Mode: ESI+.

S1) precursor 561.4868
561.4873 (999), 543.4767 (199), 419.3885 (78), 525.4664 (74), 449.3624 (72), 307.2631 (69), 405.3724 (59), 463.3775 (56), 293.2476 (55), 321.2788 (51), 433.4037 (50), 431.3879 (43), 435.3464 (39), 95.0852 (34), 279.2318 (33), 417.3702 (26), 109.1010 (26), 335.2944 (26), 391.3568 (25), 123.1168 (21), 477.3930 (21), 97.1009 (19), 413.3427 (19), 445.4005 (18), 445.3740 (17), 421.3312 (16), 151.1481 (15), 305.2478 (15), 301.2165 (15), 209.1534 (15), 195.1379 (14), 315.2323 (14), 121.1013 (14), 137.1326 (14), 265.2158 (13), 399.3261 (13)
Composition C36H65O4+; not identified further. Confidence 0.99. RT 12.5 min.
Peaks:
  561.4873 C36H65O4+ precursor
  543.4767 C36H63O3+ (H2O lost)
  525.4664 C36H61O2+ (2 H2O lost)
  477.3930 C30H53O4+ (C6H12 lost)
  463.3775 C29H51O4+ (C7H14 lost)
  449.3624 C28H49O4+
  435.3464 C27H47O4+
  433.4037 C29H53O2+
  431.3879 C29H51O2+
  421.3312 C26H45O4+
  419.3885 C28H51O2+
  405.3724 C27H49O2+
  391.3568 C26H47O2+
  335.2944 C22H39O2+
  321.2788 C21H37O2+
  307.2631 C20H35O2+
  305.2478 C20H33O2+
  301.2165 C20H29O2+
  293.2476 C19H33O2+
  279.2318 C18H31O2+
  265.2158 C17H29O2+
  209.1534 C13H21O2+
  195.1379 C12H19O2+
  151.1481 C11H19+
  137.1326 C10H17+
  123.1168 C9H15+
  121.1013 C9H13+
  109.1010 C8H13+
  97.1009 C7H13+
  95.0852 C7H11+

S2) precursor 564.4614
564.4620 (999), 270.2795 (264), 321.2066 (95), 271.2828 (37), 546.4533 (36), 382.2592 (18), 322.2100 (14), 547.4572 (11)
C34H62NO5+ fits the precursor and fragments; [M+H]+ of C34H61NO5. Structure not assigned. RT 12.5 min.
Peaks:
  564.4620 C34H62NO5+ precursor
  546.4533 C34H60NO4+ (H2O lost)
  382.2592 C21H36NO5+
  321.2066 C19H29O4+
  270.2795 C17H36NO+

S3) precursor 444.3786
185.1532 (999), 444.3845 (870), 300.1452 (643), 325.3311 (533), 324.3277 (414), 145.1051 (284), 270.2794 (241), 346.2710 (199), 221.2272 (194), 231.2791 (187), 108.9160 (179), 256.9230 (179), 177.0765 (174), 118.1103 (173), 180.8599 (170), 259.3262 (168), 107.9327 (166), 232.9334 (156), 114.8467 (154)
Not annotated. RT 9.6 min.

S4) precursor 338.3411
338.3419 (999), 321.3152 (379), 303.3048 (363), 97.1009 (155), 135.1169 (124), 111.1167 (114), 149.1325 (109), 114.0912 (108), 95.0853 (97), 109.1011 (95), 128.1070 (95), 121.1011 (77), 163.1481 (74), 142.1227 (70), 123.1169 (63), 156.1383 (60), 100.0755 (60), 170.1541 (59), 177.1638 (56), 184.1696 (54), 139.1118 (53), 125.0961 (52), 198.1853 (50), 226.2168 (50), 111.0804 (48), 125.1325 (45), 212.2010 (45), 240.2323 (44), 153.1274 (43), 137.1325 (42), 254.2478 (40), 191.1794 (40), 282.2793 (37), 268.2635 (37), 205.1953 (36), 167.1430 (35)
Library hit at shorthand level: FA 22:1 amide | C22H43NO | [M+H]+. Double-bond position and branching are not determined. RT 13.7 min.
Peaks:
  338.3419 C22H44NO+ precursor
  321.3152 C22H41O+ (NH3 lost)
  303.3048 C22H39+ (H2O + NH3 lost)
  282.2793 C18H36NO+ (C4H8 lost)
  268.2635 C17H34NO+ (C5H10 lost)
  254.2478 C16H32NO+ (C6H12 lost)
  240.2323 C15H30NO+ (C7H14 lost)
  226.2168 C14H28NO+
  212.2010 C13H26NO+
  198.1853 C12H24NO+
  184.1696 C11H22NO+
  177.1638 C13H21+
  170.1541 C10H20NO+
  167.1430 C11H19O+
  163.1481 C12H19+
  156.1383 C9H18NO+
  153.1274 C10H17O+
  149.1325 C11H17+
  142.1227 C8H16NO+
  139.1118 C9H15O+
  137.1325 C10H17+
  135.1169 C10H15+
  128.1070 C7H14NO+
  125.1325 C9H17+
  123.1169 C9H15+
  121.1011 C9H13+
  114.0912 C6H12NO+
  111.1167 C8H15+
  109.1011 C8H13+
  97.1009 C7H13+

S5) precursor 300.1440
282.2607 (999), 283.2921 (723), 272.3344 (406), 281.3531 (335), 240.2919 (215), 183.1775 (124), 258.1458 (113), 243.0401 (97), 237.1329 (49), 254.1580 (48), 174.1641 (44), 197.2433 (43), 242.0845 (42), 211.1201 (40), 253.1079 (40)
No annotation. RT 9.6 min.

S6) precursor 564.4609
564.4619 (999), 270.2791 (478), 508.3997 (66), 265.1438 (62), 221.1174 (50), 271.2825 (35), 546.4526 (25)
Formula C34H61NO5 ([M+H]+), rings plus double bonds: 5. No structure assigned. RT 13.8 min.
Peaks:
  564.4619 C34H62NO5+ precursor
  546.4526 C34H60NO4+ (H2O lost)
  508.3997 C30H54NO5+ (C4H8 lost)
  270.2791 C17H36NO+
  265.1438 C15H21O4+
  221.1174 C13H17O3+

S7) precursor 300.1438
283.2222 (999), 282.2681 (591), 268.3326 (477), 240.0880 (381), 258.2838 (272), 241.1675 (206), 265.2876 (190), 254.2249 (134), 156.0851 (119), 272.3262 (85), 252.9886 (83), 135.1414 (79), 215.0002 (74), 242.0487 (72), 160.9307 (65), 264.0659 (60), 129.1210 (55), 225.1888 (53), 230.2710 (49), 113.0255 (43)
Unassigned. RT 12.0 min.

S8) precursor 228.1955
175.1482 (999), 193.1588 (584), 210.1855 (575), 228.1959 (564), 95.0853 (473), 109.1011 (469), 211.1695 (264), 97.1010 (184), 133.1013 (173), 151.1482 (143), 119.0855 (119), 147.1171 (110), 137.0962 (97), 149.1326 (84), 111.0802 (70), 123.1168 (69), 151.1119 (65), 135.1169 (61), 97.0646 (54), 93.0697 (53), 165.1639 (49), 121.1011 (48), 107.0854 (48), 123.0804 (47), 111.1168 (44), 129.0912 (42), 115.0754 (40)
Composition C13H26NO2+; not identified further. Likely class: Fatty Acyls. Confidence 1.00. RT 9.7 min.
Peaks:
  228.1959 C13H26NO2+ precursor
  211.1695 C13H23O2+ (NH3 lost)
  210.1855 C13H24NO+ (H2O lost)
  193.1588 C13H21O+ (H2O + NH3 lost)
  175.1482 C13H19+ (2 H2O + NH3 lost)
  165.1639 C12H21+ (CH5NO2 lost)
  151.1482 C11H19+ (C2H7NO2 lost)
  151.1119 C10H15O+ (C3H11NO lost)
  149.1326 C11H17+ (C2H9NO2 lost)
  147.1171 C11H15+ (C2H11NO2 lost)
  135.1169 C10H15+ (C3H11NO2 lost)
  133.1013 C10H13+ (C3H13NO2 lost)
  129.0912 C7H13O2+ (C6H13N lost)
  123.1168 C9H15+
  123.0804 C8H11O+
  121.1011 C9H13+
  119.0855 C9H11+
  115.0754 C6H11O2+
  111.1168 C8H15+
  111.0802 C7H11O+
  109.1011 C8H13+
  107.0854 C8H11+
  97.1010 C7H13+
  97.0646 C6H9O+
  95.0853 C7H11+
  93.0697 C7H9+

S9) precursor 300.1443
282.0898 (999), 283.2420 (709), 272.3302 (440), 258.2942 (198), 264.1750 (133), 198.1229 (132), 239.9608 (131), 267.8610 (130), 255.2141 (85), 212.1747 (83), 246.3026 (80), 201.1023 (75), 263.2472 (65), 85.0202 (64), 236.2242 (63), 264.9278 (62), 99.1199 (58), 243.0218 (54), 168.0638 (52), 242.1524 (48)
Unknown. RT 10.0 min.

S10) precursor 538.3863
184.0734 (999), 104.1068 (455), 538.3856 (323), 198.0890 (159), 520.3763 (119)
lysophosphatidylcholine; LPC 19:0; C27H56NO7P; [M+H]+. Branching and the place of the chain on the backbone are not determined. RT 9.9 min.
Peaks:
  538.3856 C27H57NO7P+ precursor
  520.3763 C27H55NO6P+ (H2O lost)
  198.0890 C6H17NO4P+
  184.0734 C5H15NO4P+
  104.1068 C5H14NO+

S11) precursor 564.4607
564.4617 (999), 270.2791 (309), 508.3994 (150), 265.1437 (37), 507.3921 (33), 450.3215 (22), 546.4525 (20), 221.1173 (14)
C34H62NO5+ fits the precursor and fragments; [M+H]+ of C34H61NO5. Structure not assigned. RT 14.0 min.
Peaks:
  564.4617 C34H62NO5+ precursor
  546.4525 C34H60NO4+ (H2O lost)
  508.3994 C30H54NO5+ (C4H8 lost)
  507.3921 C30H53NO5+•
  450.3215 C26H44NO5+
  270.2791 C17H36NO+
  265.1437 C15H21O4+
  221.1173 C13H17O3+

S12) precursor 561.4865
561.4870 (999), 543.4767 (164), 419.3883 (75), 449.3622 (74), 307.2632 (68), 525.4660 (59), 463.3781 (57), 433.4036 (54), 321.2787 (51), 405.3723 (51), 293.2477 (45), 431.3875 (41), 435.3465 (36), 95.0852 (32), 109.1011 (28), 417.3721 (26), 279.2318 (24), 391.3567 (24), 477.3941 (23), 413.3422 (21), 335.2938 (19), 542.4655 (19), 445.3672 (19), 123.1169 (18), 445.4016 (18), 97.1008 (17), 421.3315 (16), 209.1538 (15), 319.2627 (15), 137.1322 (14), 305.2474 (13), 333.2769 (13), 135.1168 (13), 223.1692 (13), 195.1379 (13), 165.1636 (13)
Composition C36H65O4+; not identified further. Confidence 0.99. RT 12.3 min.
Peaks:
  561.4870 C36H65O4+ precursor
  543.4767 C36H63O3+ (H2O lost)
  525.4660 C36H61O2+ (2 H2O lost)
  477.3941 C30H53O4+ (C6H12 lost)
  463.3781 C29H51O4+ (C7H14 lost)
  449.3622 C28H49O4+
  445.3672 C29H49O3+
  435.3465 C27H47O4+
  433.4036 C29H53O2+
  431.3875 C29H51O2+
  421.3315 C26H45O4+
  419.3883 C28H51O2+
  417.3721 C28H49O2+
  405.3723 C27H49O2+
  391.3567 C26H47O2+
  335.2938 C22H39O2+
  321.2787 C21H37O2+
  319.2627 C21H35O2+
  307.2632 C20H35O2+
  305.2474 C20H33O2+
  293.2477 C19H33O2+
  279.2318 C18H31O2+
  223.1692 C14H23O2+
  209.1538 C13H21O2+
  195.1379 C12H19O2+
  165.1636 C12H21+
  137.1322 C10H17+
  135.1168 C10H15+
  123.1169 C9H15+
  109.1011 C8H13+
  97.1008 C7H13+
  95.0852 C7H11+

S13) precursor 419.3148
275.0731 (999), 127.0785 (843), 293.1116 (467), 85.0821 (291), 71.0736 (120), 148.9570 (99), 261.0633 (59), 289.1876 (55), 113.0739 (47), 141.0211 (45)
Unassigned. RT 13.1 min.

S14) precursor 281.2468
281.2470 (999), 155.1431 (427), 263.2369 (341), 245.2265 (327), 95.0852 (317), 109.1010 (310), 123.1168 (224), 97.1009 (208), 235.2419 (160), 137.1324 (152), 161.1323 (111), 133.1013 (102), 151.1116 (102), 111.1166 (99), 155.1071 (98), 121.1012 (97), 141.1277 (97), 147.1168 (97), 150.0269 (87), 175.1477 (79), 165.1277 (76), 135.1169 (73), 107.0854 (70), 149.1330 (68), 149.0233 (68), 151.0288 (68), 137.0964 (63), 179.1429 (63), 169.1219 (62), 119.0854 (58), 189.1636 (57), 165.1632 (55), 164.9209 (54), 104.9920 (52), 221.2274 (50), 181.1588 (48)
Composition C18H33O2+; not identified further. Confidence 1.00. RT 10.1 min.
Peaks:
  281.2470 C18H33O2+ precursor
  263.2369 C18H31O+ (H2O lost)
  245.2265 C18H29+ (2 H2O lost)
  235.2419 C17H31+ (CH2O2 lost)
  181.1588 C12H21O+
  179.1429 C12H19O+
  169.1219 C10H17O2+
  165.1632 C12H21+
  165.1277 C11H17O+
  155.1431 C10H19O+
  155.1071 C9H15O2+
  151.1116 C10H15O+
  149.1330 C11H17+
  147.1168 C11H15+
  141.1277 C9H17O+
  137.1324 C10H17+
  137.0964 C9H13O+
  135.1169 C10H15+
  133.1013 C10H13+
  123.1168 C9H15+
  121.1012 C9H13+
  119.0854 C9H11+
  111.1166 C8H15+
  109.1010 C8H13+
  107.0854 C8H11+
  97.1009 C7H13+
  95.0852 C7H11+

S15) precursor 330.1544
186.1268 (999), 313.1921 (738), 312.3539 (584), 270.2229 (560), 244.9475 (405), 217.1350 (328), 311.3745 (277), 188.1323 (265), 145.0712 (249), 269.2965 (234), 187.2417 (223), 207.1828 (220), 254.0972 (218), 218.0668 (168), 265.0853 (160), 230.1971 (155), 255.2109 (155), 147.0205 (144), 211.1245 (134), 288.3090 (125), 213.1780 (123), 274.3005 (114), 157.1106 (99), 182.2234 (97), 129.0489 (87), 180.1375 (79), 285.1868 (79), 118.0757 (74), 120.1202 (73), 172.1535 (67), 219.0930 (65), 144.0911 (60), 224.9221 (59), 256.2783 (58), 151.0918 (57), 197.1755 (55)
Unassigned. RT 12.3 min.

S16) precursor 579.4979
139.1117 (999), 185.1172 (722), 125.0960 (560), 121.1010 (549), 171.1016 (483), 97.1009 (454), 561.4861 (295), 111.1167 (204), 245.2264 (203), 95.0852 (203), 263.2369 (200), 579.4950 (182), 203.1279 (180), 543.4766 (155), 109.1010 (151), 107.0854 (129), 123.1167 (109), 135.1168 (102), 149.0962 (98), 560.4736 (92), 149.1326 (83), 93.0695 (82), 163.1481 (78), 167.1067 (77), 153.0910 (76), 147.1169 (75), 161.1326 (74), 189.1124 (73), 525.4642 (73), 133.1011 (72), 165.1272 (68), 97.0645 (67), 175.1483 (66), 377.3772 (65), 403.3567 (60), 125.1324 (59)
Formula only (level 4): ion C36H67O5+; adduct uncertain. RT 9.5 min.
Peaks:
  579.4950 C36H67O5+ precursor
  561.4861 C36H65O4+ (H2O lost)
  543.4766 C36H63O3+ (2 H2O lost)
  525.4642 C36H61O2+ (3 H2O lost)
  403.3567 C27H47O2+
  377.3772 C26H49O+
  263.2369 C18H31O+
  245.2264 C18H29+
  203.1279 C10H19O4+
  189.1124 C9H17O4+
  185.1172 C10H17O3+
  175.1483 C13H19+
  171.1016 C9H15O3+
  167.1067 C10H15O2+
  165.1272 C11H17O+
  163.1481 C12H19+
  161.1326 C12H17+
  153.0910 C9H13O2+
  149.1326 C11H17+
  149.0962 C10H13O+
  147.1169 C11H15+
  139.1117 C9H15O+
  135.1168 C10H15+
  133.1011 C10H13+
  125.1324 C9H17+
  125.0960 C8H13O+
  123.1167 C9H15+
  121.1010 C9H13+
  111.1167 C8H15+
  109.1010 C8H13+
  107.0854 C8H11+
  97.1009 C7H13+
  97.0645 C6H9O+
  95.0852 C7H11+
  93.0695 C7H9+

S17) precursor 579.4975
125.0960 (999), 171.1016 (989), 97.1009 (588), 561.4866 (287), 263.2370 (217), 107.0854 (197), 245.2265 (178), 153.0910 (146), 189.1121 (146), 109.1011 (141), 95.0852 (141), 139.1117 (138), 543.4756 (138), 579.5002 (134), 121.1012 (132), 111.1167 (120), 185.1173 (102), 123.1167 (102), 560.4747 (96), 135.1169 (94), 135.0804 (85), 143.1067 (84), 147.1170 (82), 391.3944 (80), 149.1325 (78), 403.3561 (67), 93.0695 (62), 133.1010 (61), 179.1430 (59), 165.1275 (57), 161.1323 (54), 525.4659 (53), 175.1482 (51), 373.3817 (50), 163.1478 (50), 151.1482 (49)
Tentative composition C36H67O5+. Another ion of the same compound would help confirm this. Confidence 0.61. RT 10.0 min.
Peaks:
  579.5002 C36H67O5+ precursor
  561.4866 C36H65O4+ (H2O lost)
  543.4756 C36H63O3+ (2 H2O lost)
  525.4659 C36H61O2+ (3 H2O lost)
  403.3561 C27H47O2+
  391.3944 C27H51O+
  373.3817 C27H49+
  263.2370 C18H31O+
  245.2265 C18H29+
  189.1121 C9H17O4+
  185.1173 C10H17O3+
  179.1430 C12H19O+
  175.1482 C13H19+
  171.1016 C9H15O3+
  165.1275 C11H17O+
  163.1478 C12H19+
  161.1323 C12H17+
  153.0910 C9H13O2+
  151.1482 C11H19+
  149.1325 C11H17+
  147.1170 C11H15+
  143.1067 C8H15O2+
  139.1117 C9H15O+
  135.1169 C10H15+
  135.0804 C9H11O+
  133.1010 C10H13+
  125.0960 C8H13O+
  123.1167 C9H15+
  121.1012 C9H13+
  111.1167 C8H15+
  109.1011 C8H13+
  107.0854 C8H11+
  97.1009 C7H13+
  95.0852 C7H11+
  93.0695 C7H9+

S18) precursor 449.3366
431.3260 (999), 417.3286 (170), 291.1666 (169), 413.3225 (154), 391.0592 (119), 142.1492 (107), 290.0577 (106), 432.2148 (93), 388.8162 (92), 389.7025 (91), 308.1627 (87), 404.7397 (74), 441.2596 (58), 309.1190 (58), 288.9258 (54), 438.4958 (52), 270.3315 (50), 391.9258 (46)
Composition C26H45N2O4+; not identified further. Confidence 0.93. RT 13.0 min.
Peaks:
  431.3260 C26H43N2O3+ (H2O lost)

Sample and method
Species: Homo sapiens
Study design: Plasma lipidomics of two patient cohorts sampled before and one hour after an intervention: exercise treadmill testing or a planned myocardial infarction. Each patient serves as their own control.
Sample metadata: extract: modified Folch chloroform/methanol; material: plasma; method: LC-MS positive mode, Orbitrap Velos, CSH column
Dataset: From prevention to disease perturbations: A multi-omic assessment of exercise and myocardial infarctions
